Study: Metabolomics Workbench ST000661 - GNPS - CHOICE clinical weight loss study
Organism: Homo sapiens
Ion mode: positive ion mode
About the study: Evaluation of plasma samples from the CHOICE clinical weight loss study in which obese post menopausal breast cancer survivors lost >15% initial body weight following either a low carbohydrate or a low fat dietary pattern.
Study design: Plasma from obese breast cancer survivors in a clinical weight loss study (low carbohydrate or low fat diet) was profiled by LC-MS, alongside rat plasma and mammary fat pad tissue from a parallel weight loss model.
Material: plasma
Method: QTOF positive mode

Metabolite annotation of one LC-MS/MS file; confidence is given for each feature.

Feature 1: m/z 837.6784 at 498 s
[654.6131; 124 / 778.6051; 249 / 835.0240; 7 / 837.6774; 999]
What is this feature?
[M+Na]+ of SM 42:1;O2, C47H95N2O6P. Estimated probability 0.94.
Peaks:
837.6774 C47H95N2NaO6P+ (precursor)
778.6051 C44H86NNaO6P+ (C3H9N lost)

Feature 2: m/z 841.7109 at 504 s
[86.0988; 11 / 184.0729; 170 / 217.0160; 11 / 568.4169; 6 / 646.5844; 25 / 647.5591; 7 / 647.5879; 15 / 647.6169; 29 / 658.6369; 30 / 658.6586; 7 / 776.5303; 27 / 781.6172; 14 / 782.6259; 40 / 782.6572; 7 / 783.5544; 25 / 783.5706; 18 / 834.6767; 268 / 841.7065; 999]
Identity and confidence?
Fragments are those of a sphingomyelin. Mass fits SM 44:2;O2, C49H97N2O6P, as [M+H]+.
Peaks:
841.7065 C49H98N2O6P+ (precursor)
184.0729 C5H15NO4P+

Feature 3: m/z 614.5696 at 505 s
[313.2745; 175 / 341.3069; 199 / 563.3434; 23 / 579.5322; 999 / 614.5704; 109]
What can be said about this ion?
[M+NH4]+ of C37H72O5. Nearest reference: DG 16:0_18:0; the fit is partial. Class: diacylglycerol.
Peaks:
614.5704 C37H76NO5+ (precursor)
579.5322 C37H71O4+ (H2O + NH3 lost)
341.3069 C21H41O3+
313.2745 C19H37O3+

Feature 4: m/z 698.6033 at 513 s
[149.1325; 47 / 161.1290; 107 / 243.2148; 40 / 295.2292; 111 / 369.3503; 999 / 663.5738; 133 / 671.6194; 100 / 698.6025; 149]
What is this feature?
Likely formula C45H76O4 ([M+NH4]+, ion C45H80NO4+). Likely class: Steroids and steroid derivatives. Estimated probability 0.97.
Peaks:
698.6025 C45H80NO4+ (precursor)
663.5738 C45H75O3+ (H2O + NH3 lost)
369.3503 C27H45+
295.2292 C21H29N+•
149.1325 C11H17+

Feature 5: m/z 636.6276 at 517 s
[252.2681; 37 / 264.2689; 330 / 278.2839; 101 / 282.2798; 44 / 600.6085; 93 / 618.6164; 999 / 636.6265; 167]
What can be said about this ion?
Level 3: Cer 41:1;O2 | C41H81NO3 | [M+H]+.
Peaks:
636.6265 C41H82NO3+ (precursor)
618.6164 C41H80NO2+ (H2O lost)
600.6085 C41H78NO+ (2 H2O lost)
282.2798 C18H36NO+
278.2839 C19H36N+
264.2689 C18H34N+

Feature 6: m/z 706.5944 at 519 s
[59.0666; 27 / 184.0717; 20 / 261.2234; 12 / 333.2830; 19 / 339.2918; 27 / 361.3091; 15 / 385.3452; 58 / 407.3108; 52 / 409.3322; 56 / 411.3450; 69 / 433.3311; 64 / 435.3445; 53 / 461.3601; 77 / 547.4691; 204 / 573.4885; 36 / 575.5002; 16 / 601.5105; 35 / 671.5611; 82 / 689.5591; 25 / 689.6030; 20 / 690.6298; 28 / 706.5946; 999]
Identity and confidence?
[M+NH4]+ of TG 40:3, C43H76O6 (rule-based lipid annotation). Sum composition; the individual chains are not resolved.
Peaks:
706.5946 C43H80NO6+ (precursor)
671.5611 C43H75O5+ (H2O + NH3 lost)
573.4885 C37H65O4+
433.3311 C27H45O4+
411.3450 C25H47O4+
409.3322 C25H45O4+
385.3452 C27H45O+
361.3091 C24H41O2+
339.2918 C24H37N+•

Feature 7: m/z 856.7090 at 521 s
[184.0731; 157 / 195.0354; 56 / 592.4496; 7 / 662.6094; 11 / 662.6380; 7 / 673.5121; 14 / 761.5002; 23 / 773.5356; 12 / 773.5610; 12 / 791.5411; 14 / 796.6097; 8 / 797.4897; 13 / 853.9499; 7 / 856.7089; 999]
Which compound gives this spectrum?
[M+H]+ of PC O-42:2, C50H98NO7P (rule-based lipid annotation).
Peaks:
856.7089 C50H99NO7P+ (precursor)
662.6094 C42H80NO4+
184.0731 C5H15NO4P+

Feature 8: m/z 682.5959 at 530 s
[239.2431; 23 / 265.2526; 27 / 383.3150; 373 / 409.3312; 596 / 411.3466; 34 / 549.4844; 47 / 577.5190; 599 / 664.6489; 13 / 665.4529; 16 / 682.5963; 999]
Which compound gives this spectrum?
Lipid: TG 38:1 (C41H76O6, [M+NH4]+).
Peaks:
682.5963 C41H80NO6+ (precursor)
577.5190 C37H69O4+
411.3466 C25H47O4+
409.3312 C25H45O4+
383.3150 C23H43O4+
265.2526 C18H33O+

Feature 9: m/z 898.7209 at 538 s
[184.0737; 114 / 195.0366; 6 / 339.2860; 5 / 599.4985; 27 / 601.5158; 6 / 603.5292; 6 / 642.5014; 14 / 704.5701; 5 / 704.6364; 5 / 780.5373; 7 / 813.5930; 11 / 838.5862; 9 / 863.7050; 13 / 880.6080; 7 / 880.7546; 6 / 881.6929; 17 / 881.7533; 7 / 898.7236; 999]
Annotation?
Lipid: PC 44:2 (C52H100NO8P, [M+H]+). Sum composition; the individual chains are not resolved.
Peaks:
898.7236 C52H101NO8P+ (precursor)
184.0737 C5H15NO4P+

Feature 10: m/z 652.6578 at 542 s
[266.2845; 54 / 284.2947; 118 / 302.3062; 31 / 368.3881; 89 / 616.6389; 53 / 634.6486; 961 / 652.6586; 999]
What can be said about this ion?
[M+H]+ of Cer 42:0;O2, C42H85NO3; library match, given at the level the spectrum supports. Only the total of carbons and double bonds is known. (ceramide).
Peaks:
652.6586 C42H86NO3+ (precursor)
634.6486 C42H84NO2+ (H2O lost)
616.6389 C42H82NO+ (2 H2O lost)
368.3881 C24H50NO+
302.3062 C18H40NO2+
284.2947 C18H38NO+
266.2845 C18H36N+

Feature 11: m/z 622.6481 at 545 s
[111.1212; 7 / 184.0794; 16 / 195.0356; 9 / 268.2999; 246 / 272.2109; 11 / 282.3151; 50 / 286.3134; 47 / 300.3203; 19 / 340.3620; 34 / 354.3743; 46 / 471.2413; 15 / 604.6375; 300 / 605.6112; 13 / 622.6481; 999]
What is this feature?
Likely formula C41H83NO2 ([M+H]+, ion C41H84NO2+). Likely class: Fatty Acyls. Estimated probability 0.97.
Chance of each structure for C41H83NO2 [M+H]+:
CCCCCCCCCCCCCCCCCCCCCCC(=O)NC(C)C(O)CCCCCCCCCCCCCCC (in silico) (0.19)
not listed (0.81)
Peaks:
622.6481 C41H84NO2+ (precursor)
604.6375 C41H82NO+ (H2O lost)
354.3743 C23H48NO+
282.3151 C19H40N+
268.2999 C18H38N+

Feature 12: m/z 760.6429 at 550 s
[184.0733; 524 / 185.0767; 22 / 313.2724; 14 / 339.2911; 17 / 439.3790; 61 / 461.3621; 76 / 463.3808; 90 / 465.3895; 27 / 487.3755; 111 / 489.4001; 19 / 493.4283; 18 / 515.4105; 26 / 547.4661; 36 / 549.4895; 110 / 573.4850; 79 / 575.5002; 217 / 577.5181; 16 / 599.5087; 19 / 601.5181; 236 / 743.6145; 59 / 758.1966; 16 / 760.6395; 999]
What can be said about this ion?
Level 3: TG 44:4 | C47H82O6 | [M+NH4]+. Only the total of carbons and double bonds is known.
Peaks:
760.6395 C47H86NO6+ (precursor)
601.5181 C39H69O4+
573.4850 C37H65O4+
549.4895 C35H65O4+
515.4105 C33H55O4+
463.3808 C29H51O4+
461.3621 C29H49O4+
439.3790 C27H51O4+

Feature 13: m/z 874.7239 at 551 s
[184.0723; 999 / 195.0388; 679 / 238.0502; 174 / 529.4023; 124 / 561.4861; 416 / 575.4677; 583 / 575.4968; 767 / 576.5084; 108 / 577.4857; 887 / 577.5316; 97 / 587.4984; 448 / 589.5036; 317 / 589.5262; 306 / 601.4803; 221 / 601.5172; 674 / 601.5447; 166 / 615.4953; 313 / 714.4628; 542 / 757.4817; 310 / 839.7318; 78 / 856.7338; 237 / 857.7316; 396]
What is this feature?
[M+H]+ of PC 42:0, C50H100NO8P (rule-based lipid annotation).
Peaks:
577.5316 C34H74O4P+
576.5084 C37H68O4+•
529.4023 C30H58O5P+
184.0723 C9H12O4+•

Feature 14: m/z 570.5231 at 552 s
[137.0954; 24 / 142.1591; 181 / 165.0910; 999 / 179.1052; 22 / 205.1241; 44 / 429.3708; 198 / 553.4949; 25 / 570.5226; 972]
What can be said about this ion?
The ion is C38H68NO2+. Likely class: Prenol lipids. Estimated probability 0.94.
Peaks:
570.5226 C38H68NO2+ (precursor)
429.3708 C29H49O2+
165.0910 C10H13O2+
142.1591 C9H20N+

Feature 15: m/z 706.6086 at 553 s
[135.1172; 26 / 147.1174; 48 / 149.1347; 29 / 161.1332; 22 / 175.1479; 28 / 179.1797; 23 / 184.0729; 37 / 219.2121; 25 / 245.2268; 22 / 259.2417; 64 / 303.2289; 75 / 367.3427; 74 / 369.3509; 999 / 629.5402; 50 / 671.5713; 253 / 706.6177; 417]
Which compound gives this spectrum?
[M+NH4]+ of CE 20:4;O, C47H76O3. Estimated probability 0.97.
Peaks:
706.6177 C47H80NO3+ (precursor)
369.3509 C27H45+
259.2417 C19H31+
147.1174 C11H15+

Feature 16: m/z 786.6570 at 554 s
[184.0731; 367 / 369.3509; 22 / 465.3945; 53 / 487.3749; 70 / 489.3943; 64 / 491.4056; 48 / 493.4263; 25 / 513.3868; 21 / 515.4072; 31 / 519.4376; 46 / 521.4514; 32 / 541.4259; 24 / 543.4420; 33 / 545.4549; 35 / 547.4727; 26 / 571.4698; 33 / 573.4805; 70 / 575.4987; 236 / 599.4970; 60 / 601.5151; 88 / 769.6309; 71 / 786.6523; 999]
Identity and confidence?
Level 3: TG 46:5 | C49H84O6 | [M+NH4]+. Sum composition; the individual chains are not resolved.
Peaks:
786.6523 C49H88NO6+ (precursor)
769.6309 C49H85O6+ (NH3 lost)
571.4698 C37H63O4+
547.4727 C35H63O4+
545.4549 C35H61O4+
543.4420 C35H59O4+
541.4259 C35H57O4+
515.4072 C33H55O4+
493.4263 C31H57O4+
489.3943 C31H53O4+
465.3945 C29H53O4+
369.3509 C27H45+

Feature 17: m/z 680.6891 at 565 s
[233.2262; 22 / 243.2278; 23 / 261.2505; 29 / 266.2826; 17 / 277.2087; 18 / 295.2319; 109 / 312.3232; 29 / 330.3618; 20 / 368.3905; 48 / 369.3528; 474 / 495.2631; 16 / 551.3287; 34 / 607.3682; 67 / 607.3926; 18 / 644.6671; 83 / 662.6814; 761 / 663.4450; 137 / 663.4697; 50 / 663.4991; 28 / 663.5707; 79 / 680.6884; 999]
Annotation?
Likely formula C44H89NO3 ([M+H]+, ion C44H90NO3+). Likely class: Sphingolipids. Estimated probability 0.93.
Peaks:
680.6884 C44H90NO3+ (precursor)
662.6814 C44H88NO2+ (H2O lost)
369.3528 C27H45+
368.3905 C24H50NO+

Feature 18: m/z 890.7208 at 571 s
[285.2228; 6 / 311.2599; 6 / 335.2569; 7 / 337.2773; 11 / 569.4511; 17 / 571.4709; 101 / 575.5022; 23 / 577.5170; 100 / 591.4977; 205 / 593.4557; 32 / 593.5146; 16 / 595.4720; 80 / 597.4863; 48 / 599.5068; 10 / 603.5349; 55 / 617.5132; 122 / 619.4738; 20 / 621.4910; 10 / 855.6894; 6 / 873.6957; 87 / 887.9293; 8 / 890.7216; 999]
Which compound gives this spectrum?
[M+NH4]+ of TG 54:9, C57H92O6 (rule-based lipid annotation).
Peaks:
890.7216 C57H96NO6+ (precursor)
873.6957 C57H93O6+ (NH3 lost)
621.4910 C41H65O4+
619.4738 C41H63O4+
617.5132 C39H69O5+
603.5349 C39H71O4+
597.4863 C39H65O4+
595.4720 C39H63O4+
593.5146 C37H69O5+
593.4557 C39H61O4+
591.4977 C37H67O5+
577.5170 C37H69O4+
575.5022 C37H67O4+
571.4709 C37H63O4+

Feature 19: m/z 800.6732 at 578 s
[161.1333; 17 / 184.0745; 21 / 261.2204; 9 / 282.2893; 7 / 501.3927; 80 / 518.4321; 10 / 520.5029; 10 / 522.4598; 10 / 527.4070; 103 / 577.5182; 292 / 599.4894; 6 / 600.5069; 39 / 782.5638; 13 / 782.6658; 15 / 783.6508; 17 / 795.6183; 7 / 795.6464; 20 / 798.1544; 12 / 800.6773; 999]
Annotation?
The ion is C48H91NNaO6+. This ion alone may not settle the call. Estimated probability 0.94.
Peaks:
800.6773 C48H91NNaO6+ (precursor)
783.6508 C48H88NaO6+ (NH3 lost)
782.6658 C48H89NNaO5+ (H2O lost)
527.4070 C32H56NaO4+
501.3927 C30H54NaO4+
161.1333 C12H17+

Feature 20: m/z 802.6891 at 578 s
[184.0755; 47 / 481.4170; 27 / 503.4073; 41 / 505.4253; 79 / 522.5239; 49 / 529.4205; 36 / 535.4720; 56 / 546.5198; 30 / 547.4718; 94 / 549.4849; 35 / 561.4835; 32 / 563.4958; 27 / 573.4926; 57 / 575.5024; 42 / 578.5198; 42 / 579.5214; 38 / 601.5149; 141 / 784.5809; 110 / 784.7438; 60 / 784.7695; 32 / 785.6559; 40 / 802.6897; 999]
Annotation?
The ion is best explained as C50H92NO6+.
Peaks:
802.6897 C50H92NO6+ (precursor)
575.5024 C37H67O4+
547.4718 C35H63O4+
535.4720 C34H63O4+
522.5239 C34H68NO2+
505.4253 C32H57O4+
503.4073 C32H55O4+
184.0755 C12H10NO+

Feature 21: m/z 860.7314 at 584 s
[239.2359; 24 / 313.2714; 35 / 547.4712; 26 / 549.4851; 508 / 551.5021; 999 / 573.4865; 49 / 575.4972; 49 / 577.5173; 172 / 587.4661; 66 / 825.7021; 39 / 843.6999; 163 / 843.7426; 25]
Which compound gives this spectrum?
Likely formula C53H94O7 ([M+NH4]+, ion C53H98NO7+). Estimated probability 0.97.
Peaks:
587.4661 C37H63O5+
577.5173 C37H69O4+
573.4865 C37H65O4+
551.5021 C35H67O4+
549.4851 C35H65O4+

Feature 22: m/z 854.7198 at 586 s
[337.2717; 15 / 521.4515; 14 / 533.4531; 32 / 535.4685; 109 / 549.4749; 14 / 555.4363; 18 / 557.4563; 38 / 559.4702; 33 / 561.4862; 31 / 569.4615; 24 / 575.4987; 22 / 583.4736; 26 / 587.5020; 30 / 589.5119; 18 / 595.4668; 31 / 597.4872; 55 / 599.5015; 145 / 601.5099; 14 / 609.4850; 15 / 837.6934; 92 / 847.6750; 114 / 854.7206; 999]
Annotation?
[M+NH4]+ of TG 51:6, C54H92O6 (rule-based lipid annotation).
Peaks:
854.7206 C54H96NO6+ (precursor)
837.6934 C54H93O6+ (NH3 lost)
609.4850 C40H65O4+
599.5015 C39H67O4+
597.4872 C39H65O4+
587.5020 C38H67O4+
583.4736 C38H63O4+
561.4862 C36H65O4+
559.4702 C36H63O4+
557.4563 C36H61O4+

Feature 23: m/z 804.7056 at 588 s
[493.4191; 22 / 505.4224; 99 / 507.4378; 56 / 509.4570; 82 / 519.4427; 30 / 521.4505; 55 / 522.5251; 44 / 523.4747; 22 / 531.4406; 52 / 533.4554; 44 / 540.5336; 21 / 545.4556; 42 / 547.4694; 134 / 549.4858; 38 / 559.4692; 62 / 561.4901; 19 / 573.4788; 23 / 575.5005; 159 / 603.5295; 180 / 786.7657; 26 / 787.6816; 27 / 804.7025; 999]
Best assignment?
Precursor ion composition C50H94NO6+; no structure assigned.
Peaks:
804.7025 C50H94NO6+ (precursor)
787.6816 C50H91O6+ (NH3 lost)
561.4901 C36H65O4+
549.4858 C35H65O4+
545.4556 C35H61O4+
540.5336 C34H70NO3+
533.4554 C34H61O4+
531.4406 C34H59O4+
523.4747 C33H63O4+
522.5251 C34H68NO2+
519.4427 C33H59O4+
509.4570 C32H61O4+

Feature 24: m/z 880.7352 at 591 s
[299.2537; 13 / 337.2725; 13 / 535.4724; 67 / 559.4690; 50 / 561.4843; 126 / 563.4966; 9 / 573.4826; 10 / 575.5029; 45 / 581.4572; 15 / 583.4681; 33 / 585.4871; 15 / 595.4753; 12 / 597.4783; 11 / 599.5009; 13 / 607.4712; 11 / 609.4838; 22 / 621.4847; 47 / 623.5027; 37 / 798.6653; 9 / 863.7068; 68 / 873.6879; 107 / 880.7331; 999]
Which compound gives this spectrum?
Lipid: TG 53:7 (C56H94O6, [M+NH4]+). Only the total of carbons and double bonds is known.
Peaks:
880.7331 C56H98NO6+ (precursor)
798.6653 C50H88NO6+ (C6H10 lost)
623.5027 C41H67O4+
621.4847 C41H65O4+
607.4712 C40H63O4+
599.5009 C39H67O4+
595.4753 C39H63O4+
585.4871 C38H65O4+
581.4572 C38H61O4+
575.5029 C37H67O4+
535.4724 C34H63O4+
337.2725 C21H37O3+

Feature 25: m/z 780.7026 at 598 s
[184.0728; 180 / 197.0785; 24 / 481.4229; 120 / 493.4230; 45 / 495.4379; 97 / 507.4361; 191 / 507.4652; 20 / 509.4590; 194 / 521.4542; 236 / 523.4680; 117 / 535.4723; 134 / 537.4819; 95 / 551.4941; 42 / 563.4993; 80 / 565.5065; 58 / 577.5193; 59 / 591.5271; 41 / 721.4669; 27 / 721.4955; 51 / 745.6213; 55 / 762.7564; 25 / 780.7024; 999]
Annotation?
Precursor ion composition C48H94NO6+; no structure assigned.
Peaks:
780.7024 C48H94NO6+ (precursor)
577.5193 C37H69O4+
535.4723 C34H63O4+
521.4542 C33H61O4+
509.4590 C32H61O4+
493.4230 C31H57O4+
481.4229 C30H57O4+
184.0728 C9H12O4+•
